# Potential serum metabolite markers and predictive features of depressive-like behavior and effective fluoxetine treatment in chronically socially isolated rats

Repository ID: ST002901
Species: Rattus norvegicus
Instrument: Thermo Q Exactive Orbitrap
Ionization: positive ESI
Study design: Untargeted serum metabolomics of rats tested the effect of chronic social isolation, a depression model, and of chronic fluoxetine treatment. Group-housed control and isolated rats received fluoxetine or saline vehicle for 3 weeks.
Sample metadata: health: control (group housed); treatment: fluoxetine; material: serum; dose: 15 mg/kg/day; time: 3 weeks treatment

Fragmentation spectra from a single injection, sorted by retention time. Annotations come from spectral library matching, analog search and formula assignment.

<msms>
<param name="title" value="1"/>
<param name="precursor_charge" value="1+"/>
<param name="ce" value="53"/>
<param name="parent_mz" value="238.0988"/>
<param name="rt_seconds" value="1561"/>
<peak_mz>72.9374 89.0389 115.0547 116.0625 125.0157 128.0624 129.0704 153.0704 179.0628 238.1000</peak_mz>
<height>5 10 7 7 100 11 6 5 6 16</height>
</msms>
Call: Level 2: Ketamine | C13H16ClNO | [M+H]+ | CNC1(c2ccccc2Cl)CCCCC1=O.
Assigned peaks: 238.1000 C13H17ClNO+ precursor | 129.0704 C10H9+ | 128.0624 C10H8+• | 125.0157 C7H6Cl+ chlorobenzyl | 115.0547 C9H7+ | 89.0389 C7H5+

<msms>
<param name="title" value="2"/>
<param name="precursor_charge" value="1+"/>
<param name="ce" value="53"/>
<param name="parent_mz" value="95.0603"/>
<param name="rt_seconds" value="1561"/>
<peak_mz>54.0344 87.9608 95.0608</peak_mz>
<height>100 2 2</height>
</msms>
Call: Composition C5H7N2+; not identified further.
Assigned peaks: 95.0608 C5H7N2+ precursor | 54.0344 C3H4N+ (loss of C2H3N)

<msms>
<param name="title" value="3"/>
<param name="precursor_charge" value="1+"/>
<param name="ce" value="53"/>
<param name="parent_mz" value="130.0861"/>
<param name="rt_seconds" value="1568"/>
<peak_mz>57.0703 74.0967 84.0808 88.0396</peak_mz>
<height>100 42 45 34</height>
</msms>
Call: Composition C6H12NO2+; not identified further.
Possible structures for C6H11NO2 [M+H]+ (probability): Pipecolic acid, O=C(O)C1CCCCN1 0.11 | something else 0.89
Assigned peaks: 88.0396 C3H6NO2+ (loss of C3H6) | 84.0808 C5H10N+ (loss of CH2O2) | 74.0967 C4H12N+ (loss of C2O2) | 57.0703 C4H9+ (loss of C2H3NO2)

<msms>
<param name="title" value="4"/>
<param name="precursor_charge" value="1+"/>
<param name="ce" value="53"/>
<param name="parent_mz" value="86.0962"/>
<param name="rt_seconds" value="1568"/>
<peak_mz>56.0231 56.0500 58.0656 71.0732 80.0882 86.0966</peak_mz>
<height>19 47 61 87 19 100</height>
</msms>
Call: Composition C5H12N+; not identified further. Class: Organonitrogen compounds.
Assigned peaks: 86.0966 C5H12N+ precursor | 58.0656 C3H8N+ (loss of C2H4) | 56.0500 C3H6N+ (loss of C2H6)

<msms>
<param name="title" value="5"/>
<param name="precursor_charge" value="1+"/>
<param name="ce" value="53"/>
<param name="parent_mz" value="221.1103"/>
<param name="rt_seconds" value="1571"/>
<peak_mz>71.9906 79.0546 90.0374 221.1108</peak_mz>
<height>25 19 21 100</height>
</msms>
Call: Xylazine, Cc1cccc(C)c1NC1=NCCCS1; C12H16N2S, [M+H]+. No standard was run.
Possible structures for C12H16N2S [M+H]+ (probability): Xylazine, Cc1cccc(C)c1NC1=NCCCS1 0.93 | something else 0.07
Assigned peaks: 221.1108 C12H17N2S+ precursor | 90.0374 C3H8NS+ | 79.0546 C6H7+ | 71.9906 C2H2NS+

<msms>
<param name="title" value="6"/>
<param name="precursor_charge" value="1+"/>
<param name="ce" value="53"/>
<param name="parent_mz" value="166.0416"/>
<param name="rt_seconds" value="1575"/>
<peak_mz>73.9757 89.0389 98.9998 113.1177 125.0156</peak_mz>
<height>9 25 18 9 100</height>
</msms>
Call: Composition C9H9ClN+; not identified further. Class: Benzene and substituted derivatives.
Assigned peaks: 125.0156 C7H6Cl+ (loss of C2H3N) | 98.9998 C5H4Cl+ (loss of C4H5N) | 89.0389 C7H5+ (loss of C2H4ClN)

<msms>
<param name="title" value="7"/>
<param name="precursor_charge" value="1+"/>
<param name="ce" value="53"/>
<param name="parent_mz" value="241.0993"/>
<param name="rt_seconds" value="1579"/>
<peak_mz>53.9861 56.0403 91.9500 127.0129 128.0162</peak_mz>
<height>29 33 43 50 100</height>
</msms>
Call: Unknown.

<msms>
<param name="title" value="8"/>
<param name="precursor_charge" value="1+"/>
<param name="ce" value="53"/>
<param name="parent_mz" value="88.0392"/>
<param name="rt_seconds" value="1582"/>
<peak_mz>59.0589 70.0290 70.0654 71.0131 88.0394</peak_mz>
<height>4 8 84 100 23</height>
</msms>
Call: Composition C3H6NO2+; not identified further.
Assigned peaks: 88.0394 C3H6NO2+ precursor | 71.0131 C3H3O2+ (loss of NH3) | 70.0290 C3H4NO+ (loss of H2O)

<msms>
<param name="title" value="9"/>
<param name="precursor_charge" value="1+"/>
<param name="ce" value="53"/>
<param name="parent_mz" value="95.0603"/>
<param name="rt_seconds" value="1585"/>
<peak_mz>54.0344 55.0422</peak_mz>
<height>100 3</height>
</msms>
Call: Composition C5H7N2+; not identified further.
Assigned peaks: 54.0344 C3H4N+ (loss of C2H3N)

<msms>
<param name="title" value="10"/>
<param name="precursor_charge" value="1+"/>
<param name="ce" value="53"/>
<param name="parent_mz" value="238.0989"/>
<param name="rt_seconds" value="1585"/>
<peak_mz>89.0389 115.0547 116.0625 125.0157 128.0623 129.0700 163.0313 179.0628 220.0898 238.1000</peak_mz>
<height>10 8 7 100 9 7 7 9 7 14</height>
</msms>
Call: C13H16ClNO, [M+H]+: Ketamine or an isomer (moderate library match). CNC1(c2ccccc2Cl)CCCCC1=O.
Assigned peaks: 238.1000 C13H17ClNO+ precursor | 163.0313 C10H8Cl+ (loss of C3H9NO) | 129.0700 C10H9+ | 125.0157 C7H6Cl+ | 115.0547 C9H7+ | 89.0389 C7H5+

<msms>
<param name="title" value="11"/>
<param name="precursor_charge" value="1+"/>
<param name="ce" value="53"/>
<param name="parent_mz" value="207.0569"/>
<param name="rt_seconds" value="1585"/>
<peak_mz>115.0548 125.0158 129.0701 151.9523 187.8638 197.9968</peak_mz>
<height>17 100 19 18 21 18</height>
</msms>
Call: Composition C12H12ClO+; not identified further.
Assigned peaks: 129.0701 C10H9+ (loss of C2H3ClO) | 125.0158 C7H6Cl+ (loss of C5H6O) | 115.0548 C9H7+ (loss of C3H5ClO)

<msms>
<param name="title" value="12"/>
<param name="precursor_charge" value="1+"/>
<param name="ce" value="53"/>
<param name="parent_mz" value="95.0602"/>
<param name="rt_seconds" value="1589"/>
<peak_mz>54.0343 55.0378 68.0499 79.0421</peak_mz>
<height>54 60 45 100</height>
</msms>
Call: Composition C5H7N2+; not identified further.
Assigned peaks: 79.0421 C5H5N+• | 68.0499 C4H6N+ (loss of HCN) | 54.0343 C3H4N+ (loss of C2H3N)

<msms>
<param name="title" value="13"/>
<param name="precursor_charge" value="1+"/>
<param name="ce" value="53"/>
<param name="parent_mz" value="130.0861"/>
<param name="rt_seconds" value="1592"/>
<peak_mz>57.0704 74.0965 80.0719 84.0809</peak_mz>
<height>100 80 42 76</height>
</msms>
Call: Composition C6H12NO2+; not identified further.
Possible structures for C6H11NO2 [M+H]+ (probability): Pipecolic acid, O=C(O)C1CCCCN1 0.10 | something else 0.90
Assigned peaks: 84.0809 C5H10N+ (loss of CH2O2) | 74.0965 C4H12N+ (loss of C2O2) | 57.0704 C4H9+ (loss of C2H3NO2)

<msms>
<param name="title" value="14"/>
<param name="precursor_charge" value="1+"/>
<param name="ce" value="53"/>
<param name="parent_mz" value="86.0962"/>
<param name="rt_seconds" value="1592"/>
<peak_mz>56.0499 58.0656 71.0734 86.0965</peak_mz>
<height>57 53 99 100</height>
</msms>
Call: Composition C5H12N+; not identified further. Class: Organonitrogen compounds.
Assigned peaks: 86.0965 C5H12N+ precursor | 58.0656 C3H8N+ (loss of C2H4) | 56.0499 C3H6N+ (loss of C2H6)

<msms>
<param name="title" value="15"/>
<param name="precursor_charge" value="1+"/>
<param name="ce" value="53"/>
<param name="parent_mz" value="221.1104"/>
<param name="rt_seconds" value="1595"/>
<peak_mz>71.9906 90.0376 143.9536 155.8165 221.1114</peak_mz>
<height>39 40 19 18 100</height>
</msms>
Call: Xylazine, Cc1cccc(C)c1NC1=NCCCS1; C12H16N2S, [M+H]+. No standard was run. Class: Benzene and substituted derivatives.
Possible structures for C12H16N2S [M+H]+ (probability): Xylazine, Cc1cccc(C)c1NC1=NCCCS1 0.93 | something else 0.07
Assigned peaks: 221.1114 C12H17N2S+ precursor | 90.0376 C3H8NS+ | 71.9906 C2H2NS+

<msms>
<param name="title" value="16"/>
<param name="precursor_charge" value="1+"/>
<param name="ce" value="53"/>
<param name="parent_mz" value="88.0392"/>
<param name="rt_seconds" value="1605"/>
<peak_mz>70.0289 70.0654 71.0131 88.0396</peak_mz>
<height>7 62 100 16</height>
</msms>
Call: Composition C3H6NO2+; not identified further.
Assigned peaks: 88.0396 C3H6NO2+ precursor | 71.0131 C3H3O2+ (loss of NH3) | 70.0289 C3H4NO+ (loss of H2O)

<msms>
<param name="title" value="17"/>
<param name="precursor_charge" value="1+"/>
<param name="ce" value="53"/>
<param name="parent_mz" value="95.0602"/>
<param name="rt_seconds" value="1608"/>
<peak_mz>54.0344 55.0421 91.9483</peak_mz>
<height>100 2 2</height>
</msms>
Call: Composition C5H7N2+; not identified further.
Assigned peaks: 54.0344 C3H4N+ (loss of C2H3N)

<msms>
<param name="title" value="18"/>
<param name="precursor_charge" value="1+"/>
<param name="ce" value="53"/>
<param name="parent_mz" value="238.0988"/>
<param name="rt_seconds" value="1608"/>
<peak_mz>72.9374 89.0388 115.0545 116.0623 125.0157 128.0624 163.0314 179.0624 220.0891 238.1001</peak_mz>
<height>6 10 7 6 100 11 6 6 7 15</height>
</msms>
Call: C13H16ClNO, [M+H]+: Ketamine or an isomer (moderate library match). CNC1(c2ccccc2Cl)CCCCC1=O.
Assigned peaks: 238.1001 C13H17ClNO+ precursor | 163.0314 C10H8Cl+ (loss of C3H9NO) | 128.0624 C10H8+• | 125.0157 C7H6Cl+ | 115.0545 C9H7+ | 89.0388 C7H5+

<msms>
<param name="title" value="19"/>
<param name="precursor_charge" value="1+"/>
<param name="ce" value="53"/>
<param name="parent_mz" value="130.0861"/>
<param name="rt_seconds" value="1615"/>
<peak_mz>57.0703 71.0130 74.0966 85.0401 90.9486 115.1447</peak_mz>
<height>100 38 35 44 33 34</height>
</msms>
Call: Composition C6H12NO2+; not identified further.
Assigned peaks: 74.0966 C4H12N+ (loss of C2O2) | 71.0130 C3H3O2+ (loss of C3H9N) | 57.0703 C4H9+ (loss of C2H3NO2)

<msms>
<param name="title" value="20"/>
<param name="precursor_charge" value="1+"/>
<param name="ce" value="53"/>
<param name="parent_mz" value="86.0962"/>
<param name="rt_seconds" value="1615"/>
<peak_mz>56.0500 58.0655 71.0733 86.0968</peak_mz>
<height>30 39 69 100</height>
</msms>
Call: Composition C5H12N+; not identified further. Class: Organonitrogen compounds.
Assigned peaks: 86.0968 C5H12N+ precursor | 58.0655 C3H8N+ (loss of C2H4) | 56.0500 C3H6N+ (loss of C2H6)

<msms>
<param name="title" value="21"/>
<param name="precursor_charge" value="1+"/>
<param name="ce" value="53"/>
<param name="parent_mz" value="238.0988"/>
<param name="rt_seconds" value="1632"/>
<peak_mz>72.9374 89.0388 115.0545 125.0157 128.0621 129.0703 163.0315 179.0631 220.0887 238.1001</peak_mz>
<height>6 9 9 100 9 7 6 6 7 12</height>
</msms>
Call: [M+H]+ of Ketamine (C13H16ClNO); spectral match. CNC1(c2ccccc2Cl)CCCCC1=O. (Benzene and substituted derivatives).
Assigned peaks: 238.1001 C13H17ClNO+ precursor | 163.0315 C10H8Cl+ (loss of C3H9NO) | 129.0703 C10H9+ | 125.0157 C7H6Cl+ chlorobenzyl | 115.0545 C9H7+ | 89.0388 C7H5+

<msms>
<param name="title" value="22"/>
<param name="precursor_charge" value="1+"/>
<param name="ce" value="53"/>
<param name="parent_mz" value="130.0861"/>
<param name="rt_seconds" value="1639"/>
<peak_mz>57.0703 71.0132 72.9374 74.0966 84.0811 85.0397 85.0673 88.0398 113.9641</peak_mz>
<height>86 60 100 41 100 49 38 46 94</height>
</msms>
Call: Composition C6H12NO2+; not identified further.
Assigned peaks: 88.0398 C3H6NO2+ (loss of C3H6) | 84.0811 C5H10N+ (loss of CH2O2) | 74.0966 C4H12N+ (loss of C2O2) | 71.0132 C3H3O2+ (loss of C3H9N) | 57.0703 C4H9+ (loss of C2H3NO2)

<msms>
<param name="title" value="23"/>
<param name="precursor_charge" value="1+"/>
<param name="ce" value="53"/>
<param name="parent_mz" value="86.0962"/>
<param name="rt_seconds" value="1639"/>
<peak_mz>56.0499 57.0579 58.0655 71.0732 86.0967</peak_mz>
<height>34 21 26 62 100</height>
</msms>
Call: Composition C5H12N+; not identified further. Class: Organonitrogen compounds.
Assigned peaks: 86.0967 C5H12N+ precursor | 58.0655 C3H8N+ (loss of C2H4) | 56.0499 C3H6N+ (loss of C2H6)

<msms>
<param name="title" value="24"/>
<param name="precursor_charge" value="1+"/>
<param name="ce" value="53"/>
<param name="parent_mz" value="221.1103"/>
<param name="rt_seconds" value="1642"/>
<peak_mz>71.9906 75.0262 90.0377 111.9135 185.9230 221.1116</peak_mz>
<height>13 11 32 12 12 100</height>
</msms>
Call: Xylazine, Cc1cccc(C)c1NC1=NCCCS1; C12H16N2S, [M+H]+. No standard was run.
Possible structures for C12H16N2S [M+H]+ (probability): Xylazine, Cc1cccc(C)c1NC1=NCCCS1 0.96 | something else 0.04
Assigned peaks: 221.1116 C12H17N2S+ precursor | 90.0377 C3H8NS+ | 75.0262 C3H7S+ | 71.9906 C2H2NS+

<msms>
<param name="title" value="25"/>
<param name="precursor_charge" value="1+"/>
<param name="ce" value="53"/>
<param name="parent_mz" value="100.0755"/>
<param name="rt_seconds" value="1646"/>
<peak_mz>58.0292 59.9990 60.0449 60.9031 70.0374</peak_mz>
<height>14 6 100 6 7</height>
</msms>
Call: Composition C5H10NO+; not identified further.
Assigned peaks: 60.0449 C2H6NO+ (loss of C3H4) | 58.0292 C2H4NO+ (loss of C3H6)

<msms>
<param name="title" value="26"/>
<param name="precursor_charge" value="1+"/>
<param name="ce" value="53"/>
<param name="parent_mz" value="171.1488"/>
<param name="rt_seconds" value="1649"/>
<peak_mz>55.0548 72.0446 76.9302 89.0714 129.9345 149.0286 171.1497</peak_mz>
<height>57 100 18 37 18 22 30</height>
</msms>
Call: Likely formula C9H18N2O ([M+H]+, ion C9H19N2O+).
Possible structures for C9H18N2O [M+H]+ (probability): 3-Cyclohexyl-1,1-dimethylurea, CN(C)C(=O)NC1CCCCC1 0.29 | N,N,4,4,6-pentamethyl-5,6-dihydro-1,3-oxazin-2-amine, CC1CC(C)(C)N=C(N(C)C)O1 0.04 | something else 0.67
Assigned peaks: 171.1497 C9H19N2O+ precursor | 89.0714 C3H9N2O+ (loss of C6H10) | 72.0446 C3H6NO+ (loss of C6H13N) | 55.0548 C4H7+

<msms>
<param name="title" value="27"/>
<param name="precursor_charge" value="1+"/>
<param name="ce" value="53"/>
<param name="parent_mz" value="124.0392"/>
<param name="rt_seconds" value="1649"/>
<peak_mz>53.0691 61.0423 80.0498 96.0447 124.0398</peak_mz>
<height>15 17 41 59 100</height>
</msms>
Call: Likely formula C6H5NO2 ([M+H]+, ion C6H6NO2+).
Possible structures for C6H5NO2 [M+H]+ (probability): nicotinic acid, O=C(O)c1cccnc1 0.48 | Isonicotinic acid, O=C(O)c1ccncc1 0.21 | something else 0.31
Assigned peaks: 124.0398 C6H6NO2+ precursor | 96.0447 C5H6NO+ (loss of CO) | 80.0498 C5H6N+ (loss of CO2)

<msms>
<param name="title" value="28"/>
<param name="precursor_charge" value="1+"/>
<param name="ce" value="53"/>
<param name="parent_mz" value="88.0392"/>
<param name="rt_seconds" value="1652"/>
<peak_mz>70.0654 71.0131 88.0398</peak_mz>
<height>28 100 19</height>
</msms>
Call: Composition C3H6NO2+; not identified further.
Assigned peaks: 88.0398 C3H6NO2+ precursor | 71.0131 C3H3O2+ (loss of NH3)

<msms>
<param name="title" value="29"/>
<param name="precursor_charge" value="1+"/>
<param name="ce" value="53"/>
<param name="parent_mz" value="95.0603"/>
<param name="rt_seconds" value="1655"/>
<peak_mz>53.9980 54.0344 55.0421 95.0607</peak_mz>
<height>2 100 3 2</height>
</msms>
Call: Composition C5H7N2+; not identified further.
Assigned peaks: 95.0607 C5H7N2+ precursor | 54.0344 C3H4N+ (loss of C2H3N)

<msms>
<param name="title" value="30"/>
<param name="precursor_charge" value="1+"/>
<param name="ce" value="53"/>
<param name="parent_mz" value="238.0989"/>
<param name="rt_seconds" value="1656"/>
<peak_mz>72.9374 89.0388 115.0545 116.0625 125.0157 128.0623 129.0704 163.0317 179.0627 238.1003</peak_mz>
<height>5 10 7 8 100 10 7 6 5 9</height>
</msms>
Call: Composition C13H17ClNO+; not identified further.
Assigned peaks: 238.1003 C13H17ClNO+ precursor | 179.0627 C11H12Cl+ (loss of C2H5NO) | 163.0317 C10H8Cl+ (loss of C3H9NO) | 129.0704 C10H9+ | 125.0157 C7H6Cl+ | 115.0545 C9H7+ | 89.0388 C7H5+
